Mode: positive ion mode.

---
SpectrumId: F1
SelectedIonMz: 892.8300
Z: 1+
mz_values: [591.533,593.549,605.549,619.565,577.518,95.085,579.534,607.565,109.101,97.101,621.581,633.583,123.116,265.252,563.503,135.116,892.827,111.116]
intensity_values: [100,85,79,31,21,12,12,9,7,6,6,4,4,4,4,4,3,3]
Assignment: [M+NH4]+ of TG 53:1, C56H106O6 (rule-based lipid annotation). Sum composition; the individual chains are not resolved. RT 816 s. CE 35.
Annotated peaks: 95.085 C7H11+ | 97.101 C7H13+ | 109.101 C8H13+ | 577.518 C37H69O4+ | 579.534 C37H71O4+ | 591.533 C38H71O4+ | 593.549 C38H73O4+ | 605.549 C39H73O4+ | 607.565 C39H75O4+ | 619.565 C40H75O4+ | 621.581 C40H77O4+ | 892.827 C56H110NO6+ precursor

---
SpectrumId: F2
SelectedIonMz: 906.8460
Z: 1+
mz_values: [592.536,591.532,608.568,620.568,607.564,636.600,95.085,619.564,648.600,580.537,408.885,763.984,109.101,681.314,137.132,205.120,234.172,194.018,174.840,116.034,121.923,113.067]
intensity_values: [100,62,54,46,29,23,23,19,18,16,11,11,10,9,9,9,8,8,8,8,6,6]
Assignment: Lipid: TG 54:1 (C57H108O6, [M+NH4]+). RT 818 s. CE 35.
Annotated peaks: 95.085 C7H11+ | 109.101 C8H13+ | 116.034 C4H6NO3+ | 137.132 C10H17+ | 591.532 C38H71O4+ | 607.564 C39H75O4+ | 619.564 C40H75O4+

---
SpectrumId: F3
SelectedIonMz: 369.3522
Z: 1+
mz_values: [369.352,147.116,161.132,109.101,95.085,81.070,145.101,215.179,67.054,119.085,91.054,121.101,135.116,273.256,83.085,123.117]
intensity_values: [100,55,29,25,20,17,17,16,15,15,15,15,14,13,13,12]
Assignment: Composition C27H45+; not identified further. Class: Steroids and steroid derivatives. RT 814 s. CE 35.
Annotated peaks: 67.054 C5H7+ | 81.070 C6H9+ | 83.085 C6H11+ | 91.054 C7H7+ | 95.085 C7H11+ | 109.101 C8H13+ | 119.085 C9H11+ | 121.101 C9H13+ | 123.117 C9H15+ | 135.116 C10H15+ | 145.101 C11H13+ | 147.116 C11H15+ | 161.132 C12H17+ | 215.179 C16H23+ | 273.256 C20H33+ loss of C7H12 | 369.352 C27H45+ precursor

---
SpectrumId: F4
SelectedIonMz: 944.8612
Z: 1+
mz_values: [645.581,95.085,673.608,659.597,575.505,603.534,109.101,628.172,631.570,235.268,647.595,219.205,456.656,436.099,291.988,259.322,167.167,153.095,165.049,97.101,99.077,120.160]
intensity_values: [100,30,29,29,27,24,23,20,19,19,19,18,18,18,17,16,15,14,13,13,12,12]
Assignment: [M+NH4]+ of TG 57:3, C60H110O6 (rule-based lipid annotation). RT 814 s. CE 35.
Annotated peaks: 95.085 C7H11+ | 97.101 C7H13+ | 109.101 C8H13+ | 603.534 C39H71O4+ | 645.581 C42H77O4+ | 647.595 C42H79O4+ | 659.597 C43H79O4+

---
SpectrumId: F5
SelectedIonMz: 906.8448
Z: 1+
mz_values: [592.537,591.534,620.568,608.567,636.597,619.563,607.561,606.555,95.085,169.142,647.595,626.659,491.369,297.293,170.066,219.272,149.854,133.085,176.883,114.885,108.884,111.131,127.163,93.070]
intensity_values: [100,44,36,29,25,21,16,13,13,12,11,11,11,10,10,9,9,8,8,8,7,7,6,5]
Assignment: [M+NH4]+ of TG 54:1, C57H108O6 (rule-based lipid annotation). RT 815 s. CE 35.
Annotated peaks: 93.070 C7H9+ | 95.085 C7H11+ | 170.066 C4H12NO6+ | 591.534 C38H71O4+ | 619.563 C40H75O4+ | 626.659 C44H84N+ | 647.595 C42H79O4+

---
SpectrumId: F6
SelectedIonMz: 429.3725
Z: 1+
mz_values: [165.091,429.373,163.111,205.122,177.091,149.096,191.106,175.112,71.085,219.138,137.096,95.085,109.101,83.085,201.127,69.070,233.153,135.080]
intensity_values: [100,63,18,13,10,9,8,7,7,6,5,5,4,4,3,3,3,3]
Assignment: Composition C29H49O2+; not identified further. Class: Prenol lipids. RT 815 s. CE 35.
Annotated peaks: 71.085 C5H11+ | 95.085 C7H11+ | 137.096 C9H13O+ | 149.096 C10H13O+ | 163.111 C11H15O+ | 165.091 C10H13O2+ | 175.112 C12H15O+ | 177.091 C11H13O2+ | 191.106 C12H15O2+ | 205.122 C13H17O2+ | 219.138 C14H19O2+ | 429.373 C29H49O2+ precursor

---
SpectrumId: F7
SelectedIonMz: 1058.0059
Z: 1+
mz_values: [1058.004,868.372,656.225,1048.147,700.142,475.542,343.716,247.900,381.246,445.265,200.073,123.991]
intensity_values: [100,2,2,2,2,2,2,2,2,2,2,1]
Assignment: No confident match or formula. RT 809 s. CE 35.

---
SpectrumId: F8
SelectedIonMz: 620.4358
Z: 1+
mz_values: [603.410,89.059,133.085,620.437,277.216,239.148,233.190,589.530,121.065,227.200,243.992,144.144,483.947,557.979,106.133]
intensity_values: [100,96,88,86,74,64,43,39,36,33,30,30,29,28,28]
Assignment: C32H62NO10+; most likely C32H58O10 as [M+NH4]+. No structure assigned. RT 811 s. CE 35.
Annotated peaks: 89.059 C4H9O2+ | 121.065 C8H9O+ | 227.200 C14H27O2+ | 233.190 C16H25O+ | 239.148 C10H23O6+ | 277.216 C18H29O2+ | 603.410 C32H59O10+ loss of NH3 | 620.437 C32H62NO10+ precursor
Candidates for C32H58O10 [M+NH4]+, with the chance of each: Igepal CA, CC(C)(C)CC(C)(C)c1ccc(OCCOCCOCCOCCOCCOCCOCCOCCOCCO)cc1 (29%) | CCCCCCCCc1ccc(OCCOCCOCCOCCOCCOCCOCCOCCOCCO)cc1 (17%) | CCCCCCCCc1ccccc1OCCOCCOCCOCCOCCOCCOCCOCCOCCO (3%) | none of these (51%)

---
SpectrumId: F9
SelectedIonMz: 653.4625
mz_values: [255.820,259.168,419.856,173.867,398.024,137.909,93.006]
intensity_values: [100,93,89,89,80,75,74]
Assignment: Unassigned. RT 809 s. CE 35.

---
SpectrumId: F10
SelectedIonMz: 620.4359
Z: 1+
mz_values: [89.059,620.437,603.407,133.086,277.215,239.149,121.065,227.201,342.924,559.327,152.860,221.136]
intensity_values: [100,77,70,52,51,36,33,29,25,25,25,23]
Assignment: C32H62NO10+; most likely C32H58O10 as [M+NH4]+. No structure assigned. RT 819 s. CE 35.
Annotated peaks: 89.059 C4H9O2+ | 121.065 C8H9O+ | 227.201 C14H27O2+ | 239.149 C10H23O6+ | 277.215 C18H29O2+ | 603.407 C32H59O10+ loss of NH3 | 620.437 C32H62NO10+ precursor
Candidates for C32H58O10 [M+NH4]+, with the chance of each: Igepal CA, CC(C)(C)CC(C)(C)c1ccc(OCCOCCOCCOCCOCCOCCOCCOCCOCCO)cc1 (29%) | CCCCCCCCc1ccc(OCCOCCOCCOCCOCCOCCOCCOCCOCCO)cc1 (17%) | CCCCCCCCc1ccccc1OCCOCCOCCOCCOCCOCCOCCOCCOCCO (3%) | none of these (51%)

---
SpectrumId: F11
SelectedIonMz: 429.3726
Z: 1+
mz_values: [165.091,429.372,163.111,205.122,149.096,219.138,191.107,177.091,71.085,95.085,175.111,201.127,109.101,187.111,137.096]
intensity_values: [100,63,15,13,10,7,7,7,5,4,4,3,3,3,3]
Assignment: Composition C29H49O2+; not identified further. Class: Prenol lipids. Possibly formed in the source. RT 818 s. CE 35.
Annotated peaks: 71.085 C5H11+ | 95.085 C7H11+ | 149.096 C10H13O+ | 163.111 C11H15O+ | 165.091 C10H13O2+ | 175.111 C12H15O+ | 177.091 C11H13O2+ | 191.107 C12H15O2+ | 205.122 C13H17O2+ | 219.138 C14H19O2+ | 429.372 C29H49O2+ precursor

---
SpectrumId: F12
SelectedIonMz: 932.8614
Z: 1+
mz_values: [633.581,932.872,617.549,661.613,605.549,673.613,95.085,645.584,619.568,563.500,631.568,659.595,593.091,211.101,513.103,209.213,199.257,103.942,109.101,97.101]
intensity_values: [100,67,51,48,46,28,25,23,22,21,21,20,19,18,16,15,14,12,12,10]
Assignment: triacylglycerol; TG 56:2; C59H110O6; [M+NH4]+. RT 820 s. CE 35.
Annotated peaks: 95.085 C7H11+ | 97.101 C7H13+ | 109.101 C8H13+ | 563.500 C36H67O4+ | 605.549 C39H73O4+ | 617.549 C40H73O4+ | 633.581 C41H77O4+ | 659.595 C43H79O4+ | 661.613 C43H81O4+ | 673.613 C44H81O4+ | 932.872 C59H114NO6+ precursor

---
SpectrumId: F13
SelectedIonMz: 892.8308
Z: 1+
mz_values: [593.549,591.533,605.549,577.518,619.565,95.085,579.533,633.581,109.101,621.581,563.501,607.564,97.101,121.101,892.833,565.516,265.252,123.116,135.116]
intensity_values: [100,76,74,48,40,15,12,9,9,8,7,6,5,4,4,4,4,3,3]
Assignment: Lipid: TG 53:1 (C56H106O6, [M+NH4]+). RT 813 s. CE 35.
Annotated peaks: 95.085 C7H11+ | 97.101 C7H13+ | 109.101 C8H13+ | 121.101 C9H13+ | 563.501 C36H67O4+ | 577.518 C37H69O4+ | 579.533 C37H71O4+ | 591.533 C38H71O4+ | 593.549 C38H73O4+ | 605.549 C39H73O4+ | 607.564 C39H75O4+ | 619.565 C40H75O4+ | 621.581 C40H77O4+ | 633.581 C41H77O4+ | 892.833 C56H110NO6+ precursor

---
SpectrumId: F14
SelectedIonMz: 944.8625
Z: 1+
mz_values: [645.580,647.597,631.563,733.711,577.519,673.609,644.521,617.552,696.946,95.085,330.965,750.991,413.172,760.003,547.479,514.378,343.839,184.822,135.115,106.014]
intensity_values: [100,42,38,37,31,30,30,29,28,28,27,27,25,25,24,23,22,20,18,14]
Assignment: Composition C60H114NO6+; not identified further. Class: Glycerolipids. RT 821 s. CE 35.
Annotated peaks: 95.085 C7H11+ | 135.115 C10H15+ | 577.519 C37H69O4+ | 631.563 C41H75O4+ | 645.580 C42H77O4+ | 647.597 C42H79O4+ | 673.609 C44H81O4+

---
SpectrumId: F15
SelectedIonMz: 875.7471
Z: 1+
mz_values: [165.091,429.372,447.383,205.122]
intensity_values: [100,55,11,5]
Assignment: Unknown. RT 818 s. CE 35.

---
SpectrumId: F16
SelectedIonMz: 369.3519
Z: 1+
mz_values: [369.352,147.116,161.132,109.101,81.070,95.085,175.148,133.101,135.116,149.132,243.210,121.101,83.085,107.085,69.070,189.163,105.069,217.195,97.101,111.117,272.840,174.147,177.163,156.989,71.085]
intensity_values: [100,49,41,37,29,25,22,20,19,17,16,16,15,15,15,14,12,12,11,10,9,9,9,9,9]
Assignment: Composition C27H45+; not identified further. Class: Steroids and steroid derivatives. RT 811 s. CE 35.
Annotated peaks: 69.070 C5H9+ | 71.085 C5H11+ | 81.070 C6H9+ | 83.085 C6H11+ | 95.085 C7H11+ | 97.101 C7H13+ | 105.069 C8H9+ | 107.085 C8H11+ | 109.101 C8H13+ | 111.117 C8H15+ | 121.101 C9H13+ | 135.116 C10H15+ | 147.116 C11H15+ | 149.132 C11H17+ | 161.132 C12H17+ | 175.148 C13H19+ | 177.163 C13H21+ | 189.163 C14H21+ | 217.195 C16H25+ | 243.210 C18H27+ | 369.352 C27H45+ precursor

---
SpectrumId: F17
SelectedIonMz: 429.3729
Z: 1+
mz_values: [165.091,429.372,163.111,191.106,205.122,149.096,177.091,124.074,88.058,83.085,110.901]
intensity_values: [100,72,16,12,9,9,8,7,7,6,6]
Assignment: Composition C29H49O2+; not identified further. Class: Prenol lipids. RT 811 s. CE 35.
Annotated peaks: 83.085 C6H11+ | 149.096 C10H13O+ | 163.111 C11H15O+ | 165.091 C10H13O2+ | 177.091 C11H13O2+ | 191.106 C12H15O2+ | 205.122 C13H17O2+ | 429.372 C29H49O2+ precursor
Candidates for C29H48O2 [M+H]+, with the chance of each: Cc1c(C)c2c(c(C)c1O)CCC(C)(C=CCC(C)CCCC(C)CCCC(C)C)O2 (26%) | none of these (74%)

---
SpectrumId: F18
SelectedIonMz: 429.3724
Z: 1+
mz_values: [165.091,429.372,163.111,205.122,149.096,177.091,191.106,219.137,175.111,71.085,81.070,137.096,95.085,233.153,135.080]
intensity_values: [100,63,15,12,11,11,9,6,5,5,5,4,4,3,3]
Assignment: Composition C29H49O2+; not identified further. Class: Prenol lipids. Possibly formed in the source. RT 821 s. CE 35.
Annotated peaks: 71.085 C5H11+ | 81.070 C6H9+ | 137.096 C9H13O+ | 149.096 C10H13O+ | 163.111 C11H15O+ | 165.091 C10H13O2+ | 175.111 C12H15O+ | 177.091 C11H13O2+ | 191.106 C12H15O2+ | 205.122 C13H17O2+ | 219.137 C14H19O2+ | 429.372 C29H49O2+ precursor

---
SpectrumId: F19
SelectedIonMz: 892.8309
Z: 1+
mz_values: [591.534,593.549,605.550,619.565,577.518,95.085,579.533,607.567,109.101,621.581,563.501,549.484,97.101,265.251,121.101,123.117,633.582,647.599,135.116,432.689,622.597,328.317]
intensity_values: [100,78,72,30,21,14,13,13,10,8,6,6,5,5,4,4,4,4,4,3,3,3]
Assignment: Lipid: TG 53:1 (C56H106O6, [M+NH4]+). RT 820 s. CE 35.
Annotated peaks: 95.085 C7H11+ | 97.101 C7H13+ | 109.101 C8H13+ | 265.251 C18H33O+ | 549.484 C35H65O4+ | 563.501 C36H67O4+ | 577.518 C37H69O4+ | 579.533 C37H71O4+ | 591.534 C38H71O4+ | 593.549 C38H73O4+ | 605.550 C39H73O4+ | 619.565 C40H75O4+ | 621.581 C40H77O4+

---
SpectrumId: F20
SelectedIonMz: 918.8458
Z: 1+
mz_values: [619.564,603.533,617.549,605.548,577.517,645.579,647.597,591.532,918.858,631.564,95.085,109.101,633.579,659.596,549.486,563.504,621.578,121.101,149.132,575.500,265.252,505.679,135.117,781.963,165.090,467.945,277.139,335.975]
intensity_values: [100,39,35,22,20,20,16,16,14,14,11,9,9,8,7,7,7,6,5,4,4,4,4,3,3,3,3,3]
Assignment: triacylglycerol; TG 55:2; C58H108O6; [M+NH4]+. Sum composition; the individual chains are not resolved. RT 813 s. CE 35.
Annotated peaks: 95.085 C7H11+ | 109.101 C8H13+ | 121.101 C9H13+ | 149.132 C11H17+ | 549.486 C35H65O4+ | 575.500 C37H67O4+ | 577.517 C37H69O4+ | 591.532 C38H71O4+ | 603.533 C39H71O4+ | 605.548 C39H73O4+ | 617.549 C40H73O4+ | 619.564 C40H75O4+ | 621.578 C40H77O4+ | 631.564 C41H75O4+ | 633.579 C41H77O4+ | 645.579 C42H77O4+ | 647.597 C42H79O4+ | 659.596 C43H79O4+

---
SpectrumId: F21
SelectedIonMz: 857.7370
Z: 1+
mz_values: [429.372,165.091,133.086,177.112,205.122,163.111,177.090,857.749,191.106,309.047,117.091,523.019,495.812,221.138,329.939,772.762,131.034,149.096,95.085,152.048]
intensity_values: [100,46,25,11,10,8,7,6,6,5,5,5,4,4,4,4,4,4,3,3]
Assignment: Composition C58H97O4+; not identified further. Class: Prenol lipids. Another ion of the same compound would help confirm this. RT 817 s. CE 35.
Annotated peaks: 117.091 C6H13O2+ | 163.111 C11H15O+ | 165.091 C10H13O2+ | 177.090 C11H13O2+ | 191.106 C12H15O2+ | 205.122 C13H17O2+ | 429.372 C29H49O2+

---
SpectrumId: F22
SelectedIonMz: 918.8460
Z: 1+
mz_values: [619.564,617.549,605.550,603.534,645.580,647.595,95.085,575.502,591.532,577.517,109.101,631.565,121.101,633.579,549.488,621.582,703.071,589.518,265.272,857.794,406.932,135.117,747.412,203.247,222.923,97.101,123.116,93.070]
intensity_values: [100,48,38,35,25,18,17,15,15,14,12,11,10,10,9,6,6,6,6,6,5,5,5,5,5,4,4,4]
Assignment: Lipid: TG 55:2 (C58H108O6, [M+NH4]+). RT 819 s. CE 35.
Annotated peaks: 95.085 C7H11+ | 97.101 C7H13+ | 109.101 C8H13+ | 121.101 C9H13+ | 123.116 C9H15+ | 135.117 C10H15+ | 549.488 C35H65O4+ | 575.502 C37H67O4+ | 577.517 C37H69O4+ | 589.518 C38H69O4+ | 591.532 C38H71O4+ | 603.534 C39H71O4+ | 605.550 C39H73O4+ | 617.549 C40H73O4+ | 619.564 C40H75O4+ | 621.582 C40H77O4+ | 631.565 C41H75O4+ | 633.579 C41H77O4+ | 645.580 C42H77O4+ | 647.595 C42H79O4+ | 857.794 C56H105O5+ loss of C2H7NO

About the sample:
Sample origin: Homo sapiens
Instrument: Obitrap ID-X Tribrid
Method: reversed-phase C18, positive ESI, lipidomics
Clinical group: deceased body donor
Time: 219 days post-mortem
Material: tibial bone
Decomposition stage: Skeletonised
Dataset: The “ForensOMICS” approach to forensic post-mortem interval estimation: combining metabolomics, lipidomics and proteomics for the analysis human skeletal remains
